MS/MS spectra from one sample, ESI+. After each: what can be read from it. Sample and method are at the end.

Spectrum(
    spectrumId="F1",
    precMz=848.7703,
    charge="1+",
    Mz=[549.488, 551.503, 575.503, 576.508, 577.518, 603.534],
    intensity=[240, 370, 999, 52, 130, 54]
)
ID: Level 3: TG 50:2 | C53H98O6 | [M+NH4]+. Only the total of carbons and double bonds is known. RT 12.0 min. CE 23.
Fragment ions: 549.488: C35H65O4+; 551.503: C35H67O4+; 575.503: C37H67O4+; 577.518: C37H69O4+; 603.534: C39H71O4+

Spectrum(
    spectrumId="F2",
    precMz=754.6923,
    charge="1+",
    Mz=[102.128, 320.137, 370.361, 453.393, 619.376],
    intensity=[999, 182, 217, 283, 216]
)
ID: Composition C46H92NO6+; not identified further. Class: Glycerolipids. RT 11.7 min. CE 23.
Fragment ions: 453.393: C28H53O4+

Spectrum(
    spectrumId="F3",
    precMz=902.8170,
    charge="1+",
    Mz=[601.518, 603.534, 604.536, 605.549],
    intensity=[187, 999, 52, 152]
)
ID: Lipid: TG 54:3 (C57H104O6, [M+NH4]+). RT 12.5 min. CE 23.
Fragment ions: 601.518: C39H69O4+; 603.534: C39H71O4+; 605.549: C39H73O4+

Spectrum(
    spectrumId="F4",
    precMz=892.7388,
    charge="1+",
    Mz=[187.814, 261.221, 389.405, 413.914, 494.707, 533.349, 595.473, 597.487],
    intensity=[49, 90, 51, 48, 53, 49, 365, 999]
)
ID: triacylglycerol; TG 54:8; C57H94O6; [M+NH4]+. RT 10.9 min. CE 23.
Fragment ions: 261.221: C18H29O+; 595.473: C39H63O4+; 597.487: C39H65O4+

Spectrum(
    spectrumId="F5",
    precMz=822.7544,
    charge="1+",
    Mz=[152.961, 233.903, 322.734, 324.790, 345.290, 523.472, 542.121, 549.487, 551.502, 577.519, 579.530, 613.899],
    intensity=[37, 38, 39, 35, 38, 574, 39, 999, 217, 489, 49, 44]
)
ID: Level 3: TG 48:1 | C51H96O6 | [M+NH4]+. RT 11.8 min. CE 23.
Fragment ions: 523.472: C33H63O4+; 549.487: C35H65O4+; 551.502: C35H67O4+; 577.519: C37H69O4+

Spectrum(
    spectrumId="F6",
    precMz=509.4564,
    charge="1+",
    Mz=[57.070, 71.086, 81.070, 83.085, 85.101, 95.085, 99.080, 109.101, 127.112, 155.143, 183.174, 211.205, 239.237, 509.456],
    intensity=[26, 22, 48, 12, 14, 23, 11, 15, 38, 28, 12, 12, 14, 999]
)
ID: Composition C32H61O4+; not identified further. May be an in-source fragment. RT 9.4 min. CE 23.
Fragment ions: 57.070: C4H9+; 71.086: C5H11+; 81.070: C6H9+; 83.085: C6H11+; 85.101: C6H13+; 95.085: C7H11+; 99.080: C6H11O+; 109.101: C8H13+; 127.112: C8H15O+; 155.143: C10H19O+; 183.174: C12H23O+; 211.205: C14H27O+; 239.237: C16H31O+; 509.456: C32H61O4+ precursor

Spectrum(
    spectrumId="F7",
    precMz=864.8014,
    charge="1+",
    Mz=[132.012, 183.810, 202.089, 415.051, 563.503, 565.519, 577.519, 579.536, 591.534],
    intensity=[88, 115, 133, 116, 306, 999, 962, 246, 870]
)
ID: [M+NH4]+ of TG 51:1, C54H102O6 (rule-based lipid annotation). Only the total of carbons and double bonds is known. RT 12.5 min. CE 23.
Fragment ions: 563.503: C36H67O4+; 565.519: C36H69O4+; 577.519: C37H69O4+; 579.536: C37H71O4+; 591.534: C38H71O4+

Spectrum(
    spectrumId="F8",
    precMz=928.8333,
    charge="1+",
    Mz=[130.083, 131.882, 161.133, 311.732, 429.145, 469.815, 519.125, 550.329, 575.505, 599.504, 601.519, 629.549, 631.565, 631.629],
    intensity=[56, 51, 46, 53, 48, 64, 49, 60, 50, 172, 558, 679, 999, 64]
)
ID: Lipid: TG 56:4 (C59H106O6, [M+NH4]+). Sum composition; the individual chains are not resolved. RT 12.6 min. CE 23.
Fragment ions: 161.133: C12H17+; 599.504: C39H67O4+; 601.519: C39H69O4+; 629.549: C41H73O4+; 631.565: C41H75O4+

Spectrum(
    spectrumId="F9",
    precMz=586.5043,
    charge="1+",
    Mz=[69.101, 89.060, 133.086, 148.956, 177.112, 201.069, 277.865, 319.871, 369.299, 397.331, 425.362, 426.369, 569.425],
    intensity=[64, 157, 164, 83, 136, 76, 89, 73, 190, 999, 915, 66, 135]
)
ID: Ion formula probably C34H68NO6+. RT 8.8 min. CE 23.
Fragment ions: 369.299: C22H41O4+; 397.331: C24H45O4+; 425.362: C26H49O4+

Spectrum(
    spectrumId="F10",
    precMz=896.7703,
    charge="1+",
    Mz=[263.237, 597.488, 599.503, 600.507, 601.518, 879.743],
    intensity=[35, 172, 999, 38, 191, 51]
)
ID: Lipid: TG 54:6 (C57H98O6, [M+NH4]+). RT 11.6 min. CE 23.
Fragment ions: 597.488: C39H65O4+; 599.503: C39H67O4+; 601.518: C39H69O4+; 879.743: C57H99O6+ loss of NH3

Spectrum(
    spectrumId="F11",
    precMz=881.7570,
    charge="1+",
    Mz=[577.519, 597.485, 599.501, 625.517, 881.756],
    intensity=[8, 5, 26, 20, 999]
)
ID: Likely formula C55H102O6 ([M+Na]+, ion C55H102NaO6+). RT 12.4 min. CE 23.
Fragment ions: 577.519: C37H69O4+; 597.485: C37H66NaO4+; 599.501: C37H68NaO4+; 625.517: C39H70NaO4+; 881.756: C55H102NaO6+ precursor

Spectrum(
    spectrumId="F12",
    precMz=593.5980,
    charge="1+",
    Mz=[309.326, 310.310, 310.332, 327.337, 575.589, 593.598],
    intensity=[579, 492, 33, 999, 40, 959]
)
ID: Composition C38H77N2O2+; not identified further. Class: Fatty Acyls. RT 8.7 min. CE 23.
Fragment ions: 309.326: C20H41N2+; 310.310: C20H40NO+; 327.337: C20H43N2O+; 593.598: C38H77N2O2+ precursor

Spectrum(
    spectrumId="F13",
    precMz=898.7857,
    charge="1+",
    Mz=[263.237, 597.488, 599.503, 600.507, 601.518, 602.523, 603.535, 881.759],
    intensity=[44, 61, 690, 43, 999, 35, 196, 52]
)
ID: Lipid: TG 54:5 (C57H100O6, [M+NH4]+). Only the total of carbons and double bonds is known. RT 11.9 min. CE 23.
Fragment ions: 263.237: C18H31O+; 597.488: C39H65O4+; 599.503: C39H67O4+; 601.518: C39H69O4+; 603.535: C39H71O4+; 881.759: C57H101O6+ loss of NH3

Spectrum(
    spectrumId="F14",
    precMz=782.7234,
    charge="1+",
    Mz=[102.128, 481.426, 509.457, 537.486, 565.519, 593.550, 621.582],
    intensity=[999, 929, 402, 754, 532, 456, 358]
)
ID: Composition C48H96NO6+; not identified further. RT 11.2 min. CE 23.
Fragment ions: 481.426: C30H57O4+; 509.457: C32H61O4+; 565.519: C36H69O4+; 593.550: C38H73O4+; 621.582: C40H77O4+

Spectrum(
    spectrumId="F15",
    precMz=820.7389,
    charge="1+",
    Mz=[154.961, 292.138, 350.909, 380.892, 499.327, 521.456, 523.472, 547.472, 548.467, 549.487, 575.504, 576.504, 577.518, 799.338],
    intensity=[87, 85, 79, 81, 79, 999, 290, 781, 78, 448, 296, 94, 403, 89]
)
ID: Level 3: TG 48:2 | C51H94O6 | [M+NH4]+. RT 11.5 min. CE 23.
Fragment ions: 521.456: C33H61O4+; 523.472: C33H63O4+; 547.472: C35H63O4+; 548.467: C34H62NO4+; 549.487: C35H65O4+; 575.504: C37H67O4+; 577.518: C37H69O4+

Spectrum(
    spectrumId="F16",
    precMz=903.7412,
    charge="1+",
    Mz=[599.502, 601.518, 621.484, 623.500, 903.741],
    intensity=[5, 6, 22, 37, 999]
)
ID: Likely formula C57H100O6 ([M+Na]+, ion C57H100NaO6+). RT 11.8 min. CE 23.
Fragment ions: 621.484: C39H66NaO4+; 623.500: C39H68NaO4+; 903.741: C57H100NaO6+ precursor

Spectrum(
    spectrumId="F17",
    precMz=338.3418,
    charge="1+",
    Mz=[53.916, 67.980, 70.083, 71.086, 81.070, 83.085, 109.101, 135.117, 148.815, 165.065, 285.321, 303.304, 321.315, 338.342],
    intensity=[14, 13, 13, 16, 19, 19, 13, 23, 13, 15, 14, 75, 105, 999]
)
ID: Composition C22H44NO+; not identified further. RT 8.8 min. CE 23.
Fragment ions: 71.086: C5H11+; 81.070: C6H9+; 83.085: C6H11+; 109.101: C8H13+; 135.117: C10H15+; 303.304: C22H39+ loss of H2O + NH3; 321.315: C22H41O+ loss of NH3; 338.342: C22H44NO+ precursor

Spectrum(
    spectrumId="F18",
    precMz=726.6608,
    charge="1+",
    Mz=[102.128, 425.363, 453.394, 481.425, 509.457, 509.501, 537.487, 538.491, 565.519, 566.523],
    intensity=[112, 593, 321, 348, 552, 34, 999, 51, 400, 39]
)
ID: Composition C44H88NO6+; not identified further. Class: Glycerolipids. RT 10.3 min. CE 23.
Fragment ions: 425.363: C26H49O4+; 453.394: C28H53O4+; 481.425: C30H57O4+; 509.457: C32H61O4+; 537.487: C34H65O4+; 565.519: C36H69O4+

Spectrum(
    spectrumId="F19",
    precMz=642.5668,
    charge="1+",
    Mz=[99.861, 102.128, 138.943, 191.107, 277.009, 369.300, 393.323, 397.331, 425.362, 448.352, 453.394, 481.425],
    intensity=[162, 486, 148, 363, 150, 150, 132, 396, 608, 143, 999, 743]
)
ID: Composition C38H76NO6+; not identified further. RT 9.8 min. CE 23.
Fragment ions: 191.107: C12H15O2+; 369.300: C22H41O4+; 397.331: C24H45O4+; 425.362: C26H49O4+; 453.394: C28H53O4+; 481.425: C30H57O4+

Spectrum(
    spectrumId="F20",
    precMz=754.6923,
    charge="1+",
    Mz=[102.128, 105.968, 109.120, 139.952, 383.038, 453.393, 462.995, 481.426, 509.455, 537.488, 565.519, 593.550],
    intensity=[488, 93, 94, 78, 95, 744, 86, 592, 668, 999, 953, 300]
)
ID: Composition C46H92NO6+; not identified further. RT 10.8 min. CE 23.
Fragment ions: 453.393: C28H53O4+; 481.426: C30H57O4+; 509.455: C32H61O4+; 537.488: C34H65O4+; 565.519: C36H69O4+; 593.550: C38H73O4+

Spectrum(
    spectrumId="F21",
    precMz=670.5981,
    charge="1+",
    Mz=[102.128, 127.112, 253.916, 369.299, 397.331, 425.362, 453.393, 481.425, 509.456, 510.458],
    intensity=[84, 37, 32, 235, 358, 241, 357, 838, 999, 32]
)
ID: Composition C40H80NO6+; not identified further. RT 9.1 min. CE 23.
Fragment ions: 369.299: C22H41O4+; 397.331: C24H45O4+; 425.362: C26H49O4+; 453.393: C28H53O4+; 481.425: C30H57O4+; 509.456: C32H61O4+

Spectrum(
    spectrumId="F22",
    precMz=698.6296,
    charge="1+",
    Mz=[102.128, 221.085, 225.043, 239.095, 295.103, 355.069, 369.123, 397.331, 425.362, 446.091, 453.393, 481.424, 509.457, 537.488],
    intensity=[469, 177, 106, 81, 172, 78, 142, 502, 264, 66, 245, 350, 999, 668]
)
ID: Composition C42H84NO6+; not identified further. RT 10.0 min. CE 23.
Fragment ions: 397.331: C24H45O4+; 425.362: C26H49O4+; 453.393: C28H53O4+; 481.424: C30H57O4+; 509.457: C32H61O4+; 537.488: C34H65O4+

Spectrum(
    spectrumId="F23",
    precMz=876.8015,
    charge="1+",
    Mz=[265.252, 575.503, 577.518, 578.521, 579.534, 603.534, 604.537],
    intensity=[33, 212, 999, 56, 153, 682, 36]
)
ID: triacylglycerol; TG 52:2; C55H102O6; [M+NH4]+. RT 12.4 min. CE 23.
Fragment ions: 575.503: C37H67O4+; 577.518: C37H69O4+; 579.534: C37H71O4+; 603.534: C39H71O4+

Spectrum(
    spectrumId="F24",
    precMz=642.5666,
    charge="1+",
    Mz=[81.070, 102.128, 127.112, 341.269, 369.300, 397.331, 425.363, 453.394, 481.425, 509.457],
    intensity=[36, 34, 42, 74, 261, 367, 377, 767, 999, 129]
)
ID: Ion formula probably C38H76NO6+. RT 8.9 min. CE 23.
Fragment ions: 127.112: C8H15O+; 341.269: C20H37O4+; 369.300: C22H41O4+; 397.331: C24H45O4+; 425.363: C26H49O4+; 453.394: C28H53O4+; 481.425: C30H57O4+; 509.457: C32H61O4+

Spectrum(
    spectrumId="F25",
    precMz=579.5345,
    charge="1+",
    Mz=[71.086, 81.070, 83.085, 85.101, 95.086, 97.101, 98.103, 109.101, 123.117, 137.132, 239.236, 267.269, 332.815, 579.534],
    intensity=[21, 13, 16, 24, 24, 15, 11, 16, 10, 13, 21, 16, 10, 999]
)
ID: Composition C37H71O4+; not identified further. RT 9.0 min. CE 23.
Fragment ions: 71.086: C5H11+; 81.070: C6H9+; 83.085: C6H11+; 85.101: C6H13+; 95.086: C7H11+; 97.101: C7H13+; 109.101: C8H13+; 123.117: C9H15+; 137.132: C10H17+; 239.236: C16H31O+; 267.269: C18H35O+; 579.534: C37H71O4+ precursor

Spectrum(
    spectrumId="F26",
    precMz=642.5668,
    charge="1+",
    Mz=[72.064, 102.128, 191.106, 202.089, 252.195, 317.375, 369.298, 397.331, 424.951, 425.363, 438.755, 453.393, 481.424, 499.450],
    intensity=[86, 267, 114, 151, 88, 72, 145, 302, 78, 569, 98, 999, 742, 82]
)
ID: Composition C38H76NO6+; not identified further. RT 9.3 min. CE 23.
Fragment ions: 191.106: C12H15O2+; 252.195: C15H26NO2+; 397.331: C24H45O4+; 425.363: C26H49O4+; 453.393: C28H53O4+; 481.424: C30H57O4+

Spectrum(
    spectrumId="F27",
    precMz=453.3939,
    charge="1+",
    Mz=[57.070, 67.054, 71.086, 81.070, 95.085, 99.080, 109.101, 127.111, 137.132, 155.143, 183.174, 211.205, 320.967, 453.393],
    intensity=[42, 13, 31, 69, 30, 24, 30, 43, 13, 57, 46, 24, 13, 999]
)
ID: Composition C28H53O4+; not identified further. RT 9.1 min. CE 23.
Fragment ions: 57.070: C4H9+; 67.054: C5H7+; 71.086: C5H11+; 81.070: C6H9+; 95.085: C7H11+; 99.080: C6H11O+; 109.101: C8H13+; 127.111: C8H15O+; 137.132: C10H17+; 155.143: C10H19O+; 183.174: C12H23O+; 211.205: C14H27O+; 453.393: C28H53O4+ precursor

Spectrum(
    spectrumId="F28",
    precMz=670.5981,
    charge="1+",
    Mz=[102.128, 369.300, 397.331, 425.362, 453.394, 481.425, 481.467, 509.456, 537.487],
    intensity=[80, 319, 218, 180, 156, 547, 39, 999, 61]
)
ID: Composition C40H80NO6+; not identified further. RT 9.4 min. CE 23.
Fragment ions: 369.300: C22H41O4+; 397.331: C24H45O4+; 425.362: C26H49O4+; 453.394: C28H53O4+; 481.425: C30H57O4+; 509.456: C32H61O4+; 537.487: C34H65O4+

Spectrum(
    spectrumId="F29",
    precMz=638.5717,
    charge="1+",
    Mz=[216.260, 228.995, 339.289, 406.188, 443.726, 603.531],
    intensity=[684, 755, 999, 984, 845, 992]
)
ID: diacylglycerol; DG 18:1_18:1; C39H72O5; [M+NH4]+. Chain lengths come from the fragments; sn-positions and double-bond positions are open. RT 8.7 min. CE 23.
Fragment ions: 339.289: C21H39O3+

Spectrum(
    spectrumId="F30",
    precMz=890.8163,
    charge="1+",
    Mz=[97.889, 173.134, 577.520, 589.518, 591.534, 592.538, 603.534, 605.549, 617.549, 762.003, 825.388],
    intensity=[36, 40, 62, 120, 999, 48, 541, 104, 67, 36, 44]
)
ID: [M+NH4]+ of TG 53:2, C56H104O6 (rule-based lipid annotation). RT 12.6 min. CE 23.
Fragment ions: 577.520: C37H69O4+; 589.518: C38H69O4+; 591.534: C38H71O4+; 603.534: C39H71O4+; 605.549: C39H73O4+; 617.549: C40H73O4+

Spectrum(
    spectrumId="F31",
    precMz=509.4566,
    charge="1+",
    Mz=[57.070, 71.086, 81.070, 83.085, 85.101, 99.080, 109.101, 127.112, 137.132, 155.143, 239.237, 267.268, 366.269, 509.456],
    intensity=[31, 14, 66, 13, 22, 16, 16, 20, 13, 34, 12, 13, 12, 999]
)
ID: Composition C32H61O4+; not identified further. May be an in-source fragment. RT 9.9 min. CE 23.
Fragment ions: 57.070: C4H9+; 71.086: C5H11+; 81.070: C6H9+; 83.085: C6H11+; 85.101: C6H13+; 99.080: C6H11O+; 109.101: C8H13+; 127.112: C8H15O+; 137.132: C10H17+; 155.143: C10H19O+; 239.237: C16H31O+; 267.268: C18H35O+; 509.456: C32H61O4+ precursor

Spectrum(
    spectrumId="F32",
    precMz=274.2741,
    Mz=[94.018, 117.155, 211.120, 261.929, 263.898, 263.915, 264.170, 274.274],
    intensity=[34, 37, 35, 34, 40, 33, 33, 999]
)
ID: Unassigned. RT 11.3 min. CE 23.

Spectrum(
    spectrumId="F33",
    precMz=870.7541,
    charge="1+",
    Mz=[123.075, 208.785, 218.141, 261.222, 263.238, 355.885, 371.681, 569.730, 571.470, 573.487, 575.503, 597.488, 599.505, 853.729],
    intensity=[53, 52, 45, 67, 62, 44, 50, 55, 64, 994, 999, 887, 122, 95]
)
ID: triacylglycerol; TG 52:5; C55H96O6; [M+NH4]+. Sum composition; the individual chains are not resolved. RT 11.4 min. CE 23.
Fragment ions: 261.222: C18H29O+; 263.238: C18H31O+; 571.470: C37H63O4+; 573.487: C37H65O4+; 575.503: C37H67O4+; 597.488: C39H65O4+; 599.505: C39H67O4+; 853.729: C55H97O6+ loss of NH3

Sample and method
Source: Homo sapiens
Instrument: Thermo Orbitrap Exploris 240
Time: 48 hours post infection
Treatment: HCMV infection (TB40/E-GFP)
Material: cultured fibroblast cells
Strain: HFF-hTERT fibroblasts
Sample: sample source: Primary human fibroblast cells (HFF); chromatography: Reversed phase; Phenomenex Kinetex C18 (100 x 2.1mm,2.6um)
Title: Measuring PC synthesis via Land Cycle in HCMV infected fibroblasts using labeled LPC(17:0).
